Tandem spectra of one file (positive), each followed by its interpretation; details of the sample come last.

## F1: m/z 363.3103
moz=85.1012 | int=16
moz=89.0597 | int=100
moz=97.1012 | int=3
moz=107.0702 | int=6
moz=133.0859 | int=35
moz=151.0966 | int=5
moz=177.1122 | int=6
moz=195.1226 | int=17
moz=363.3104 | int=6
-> Composition C20H43O5+; not identified further. Eluted at 12.8 min.
Fragment ions: 363.3104: C20H43O5+ precursor; 195.1226: C8H19O5+; 151.0966: C6H15O4+; 107.0702: C4H11O3+; 85.1012: C6H13+

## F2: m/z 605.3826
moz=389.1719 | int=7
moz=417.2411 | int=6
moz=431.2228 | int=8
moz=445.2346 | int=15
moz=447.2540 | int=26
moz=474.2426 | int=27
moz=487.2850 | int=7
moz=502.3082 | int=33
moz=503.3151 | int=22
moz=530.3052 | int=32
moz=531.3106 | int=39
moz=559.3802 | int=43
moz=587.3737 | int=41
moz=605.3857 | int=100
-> Tentative composition C38H53O6+. Eluted at 13.0 min.
Fragment ions: 605.3857: C38H53O6+ precursor; 587.3737: C38H51O5+ loss of H2O; 559.3802: C37H51O4+ loss of CH2O2; 531.3106: C34H43O5+ loss of C4H10O; 530.3052: C34H42O5+•; 503.3151: C33H43O4+; 502.3082: C33H42O4+•; 487.2850: C32H39O4+; 474.2426: C30H34O5+•; 447.2540: C29H35O4+; 431.2228: C28H31O4+; 417.2411: C28H33O3+

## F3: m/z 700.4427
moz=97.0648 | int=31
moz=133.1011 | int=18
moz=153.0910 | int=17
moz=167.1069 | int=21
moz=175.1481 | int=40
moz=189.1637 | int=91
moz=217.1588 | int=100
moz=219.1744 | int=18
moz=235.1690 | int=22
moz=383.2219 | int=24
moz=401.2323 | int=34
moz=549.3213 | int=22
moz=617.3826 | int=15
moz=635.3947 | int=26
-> Likely formula C40H58O9 ([M+NH4]+, ion C40H62NO9+). Eluted at 13.1 min.
Fragment ions: 635.3947: C39H55O7+ loss of CH7NO2; 617.3826: C39H53O6+ loss of CH9NO3; 401.2323: C24H33O5+; 383.2219: C24H31O4+; 235.1690: C15H23O2+; 219.1744: C15H23O+; 217.1588: C15H21O+; 189.1637: C14H21+; 175.1481: C13H19+; 167.1069: C10H15O2+; 153.0910: C9H13O2+; 133.1011: C10H13+; 97.0648: C6H9O+

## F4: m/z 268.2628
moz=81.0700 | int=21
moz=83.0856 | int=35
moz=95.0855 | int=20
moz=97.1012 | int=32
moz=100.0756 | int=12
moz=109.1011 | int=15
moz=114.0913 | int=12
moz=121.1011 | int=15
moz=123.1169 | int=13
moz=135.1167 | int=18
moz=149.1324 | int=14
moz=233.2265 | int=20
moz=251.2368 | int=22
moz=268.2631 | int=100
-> Composition C17H34NO+; not identified further. Class: Fatty Acyls. Eluted at 13.0 min.
Fragment ions: 268.2631: C17H34NO+ precursor; 251.2368: C17H31O+ loss of NH3; 233.2265: C17H29+ loss of H2O + NH3; 135.1167: C10H15+; 123.1169: C9H15+; 121.1011: C9H13+; 114.0913: C6H12NO+; 109.1011: C8H13+; 100.0756: C5H10NO+; 97.1012: C7H13+; 95.0855: C7H11+; 83.0856: C6H11+; 81.0700: C6H9+

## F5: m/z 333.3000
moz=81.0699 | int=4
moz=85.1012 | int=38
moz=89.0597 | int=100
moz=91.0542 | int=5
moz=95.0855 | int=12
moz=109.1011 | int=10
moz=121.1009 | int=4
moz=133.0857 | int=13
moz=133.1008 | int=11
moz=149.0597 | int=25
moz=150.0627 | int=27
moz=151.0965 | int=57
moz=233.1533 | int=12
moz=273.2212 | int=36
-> Likely formula C19H40O4 ([M+H]+, ion C19H41O4+). Class: Organooxygen compounds. Eluted at 12.8 min.
Structure candidates for C19H40O4 [M+H]+, most likely first: 2-[2-(2-tridecoxyethoxy)ethoxy]ethanol, CCCCCCCCCCCCCOCCOCCOCCO 51%; other 49%
Fragment ions: 151.0965: C6H15O4+; 133.1008: C10H13+; 109.1011: C8H13+; 95.0855: C7H11+; 91.0542: C7H7+; 85.1012: C6H13+

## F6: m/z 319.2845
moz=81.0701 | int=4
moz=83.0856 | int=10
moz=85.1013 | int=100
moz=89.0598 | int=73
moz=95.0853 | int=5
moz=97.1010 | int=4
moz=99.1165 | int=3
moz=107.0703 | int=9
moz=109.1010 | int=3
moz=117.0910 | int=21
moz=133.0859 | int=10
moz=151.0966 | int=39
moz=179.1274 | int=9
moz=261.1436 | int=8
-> Likely formula C18H38O4 ([M+H]+, ion C18H39O4+). Class: Organooxygen compounds. Eluted at 12.7 min.
Structure candidates for C18H38O4 [M+H]+, most likely first: Triethylene Glycol Monododecyl Ether, CCCCCCCCCCCCOCCOCCOCCO 18%; 2-[2-[2-(3-methylundecoxy)ethoxy]ethoxy]ethanol, CCCCCCCCC(C)CCOCCOCCOCCO 4%; other 78%
Fragment ions: 179.1274: C8H19O4+; 151.0966: C6H15O4+; 117.0910: C6H13O2+; 107.0703: C4H11O3+; 95.0853: C7H11+; 85.1013: C6H13+; 83.0856: C6H11+; 81.0701: C6H9+

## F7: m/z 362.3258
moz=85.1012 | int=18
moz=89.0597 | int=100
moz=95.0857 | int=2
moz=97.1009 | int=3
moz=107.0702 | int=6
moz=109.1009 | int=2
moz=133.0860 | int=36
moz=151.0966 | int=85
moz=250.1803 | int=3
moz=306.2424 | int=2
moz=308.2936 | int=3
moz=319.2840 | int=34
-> Composition C20H44NO4+; not identified further. Class: Organooxygen compounds. Eluted at 12.9 min.
Fragment ions: 319.2840: C18H39O4+ loss of C2H5N; 151.0966: C6H15O4+; 107.0702: C4H11O3+; 85.1012: C6H13+

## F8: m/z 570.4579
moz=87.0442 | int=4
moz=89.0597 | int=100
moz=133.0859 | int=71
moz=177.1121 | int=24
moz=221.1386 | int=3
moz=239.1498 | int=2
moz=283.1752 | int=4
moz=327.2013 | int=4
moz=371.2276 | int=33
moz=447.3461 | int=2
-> Likely formula C29H60O9 ([M+NH4]+, ion C29H64NO9+). Eluted at 13.0 min.
Structure candidates for C29H60O9 [M+NH4]+, most likely first: CCCCCCCCCCCC(C)OCCOCCOCCOCCOCCOCCOCCOCCO 26%; CCCCCCCCCCCCCOCCOCCOCCOCCOCCOCCOCCOCCO 14%; CCCCCCCCCCC(CC)OCCOCCOCCOCCOCCOCCOCCOCCO (in silico) 4%; CCCCCCC(CCCCCC)OCCOCCOCCOCCOCCOCCOCCOCCO (in silico) 3%; other 53%
Fragment ions: 371.2276: C16H35O9+; 327.2013: C14H31O8+; 283.1752: C12H27O7+; 177.1121: C8H17O4+; 133.0859: C6H13O3+; 89.0597: C4H9O2+

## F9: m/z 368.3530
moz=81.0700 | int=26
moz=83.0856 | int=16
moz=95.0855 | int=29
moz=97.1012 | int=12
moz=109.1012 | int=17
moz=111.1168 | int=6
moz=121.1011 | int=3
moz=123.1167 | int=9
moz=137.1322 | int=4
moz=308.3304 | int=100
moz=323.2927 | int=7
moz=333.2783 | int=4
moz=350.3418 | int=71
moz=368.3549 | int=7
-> Likely formula C23H45NO2 ([M+H]+, ion C23H46NO2+). Eluted at 12.8 min.
Fragment ions: 368.3549: C23H46NO2+ precursor; 350.3418: C23H44NO+ loss of H2O; 323.2927: C21H39O2+ loss of C2H7N; 308.3304: C21H42N+ loss of C2H4O2; 123.1167: C9H15+; 111.1168: C8H15+; 109.1012: C8H13+; 97.1012: C7H13+; 95.0855: C7H11+; 83.0856: C6H11+; 81.0700: C6H9+

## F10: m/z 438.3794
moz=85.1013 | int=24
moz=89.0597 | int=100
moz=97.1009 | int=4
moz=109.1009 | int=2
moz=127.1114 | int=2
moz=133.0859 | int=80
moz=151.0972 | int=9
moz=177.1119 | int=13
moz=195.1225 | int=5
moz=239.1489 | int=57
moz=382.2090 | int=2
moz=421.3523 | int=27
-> Likely formula C23H48O6 ([M+NH4]+, ion C23H52NO6+). Class: Organooxygen compounds. Eluted at 12.7 min.
Structure candidates for C23H48O6 [M+NH4]+, most likely first: 2-[2-[2-[2-(2-tridecoxyethoxy)ethoxy]ethoxy]ethoxy]ethanol, CCCCCCCCCCCCCOCCOCCOCCOCCOCCO 30%; other 70%
Fragment ions: 421.3523: C23H49O6+ loss of NH3; 239.1489: C10H23O6+; 195.1225: C8H19O5+; 151.0972: C6H15O4+; 97.1009: C7H13+; 85.1013: C6H13+

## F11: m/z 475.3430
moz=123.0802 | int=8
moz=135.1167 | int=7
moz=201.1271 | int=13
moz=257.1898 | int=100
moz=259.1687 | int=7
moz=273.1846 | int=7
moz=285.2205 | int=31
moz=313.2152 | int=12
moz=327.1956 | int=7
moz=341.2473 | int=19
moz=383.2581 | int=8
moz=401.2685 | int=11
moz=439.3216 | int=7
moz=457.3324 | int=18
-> Tentative composition C29H47O5+. Another ion of the same compound would help confirm this. Eluted at 13.1 min.
Fragment ions: 457.3324: C29H45O4+ loss of H2O; 439.3216: C29H43O3+ loss of 2 H2O; 401.2685: C25H37O4+ loss of C4H10O; 341.2473: C23H33O2+; 313.2152: C21H29O2+; 285.2205: C20H29O+; 273.1846: C18H25O2+; 259.1687: C17H23O2+; 257.1898: C18H25O+; 201.1271: C14H17O+; 135.1167: C10H15+; 123.0802: C8H11O+

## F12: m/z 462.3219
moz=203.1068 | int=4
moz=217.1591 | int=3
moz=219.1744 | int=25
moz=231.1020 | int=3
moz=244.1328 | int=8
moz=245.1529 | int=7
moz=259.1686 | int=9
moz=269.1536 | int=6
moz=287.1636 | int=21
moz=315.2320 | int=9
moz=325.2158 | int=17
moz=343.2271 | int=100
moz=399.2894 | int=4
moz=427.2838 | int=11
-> Likely formula C27H40O5 ([M+NH4]+, ion C27H44NO5+). Eluted at 12.7 min.
Fragment ions: 427.2838: C27H39O4+ loss of H2O + NH3; 343.2271: C22H31O3+; 315.2320: C21H31O2+; 287.1636: C18H23O3+; 259.1686: C17H23O2+; 245.1529: C16H21O2+; 244.1328: C15H18NO2+; 219.1744: C15H23O+; 203.1068: C13H15O2+
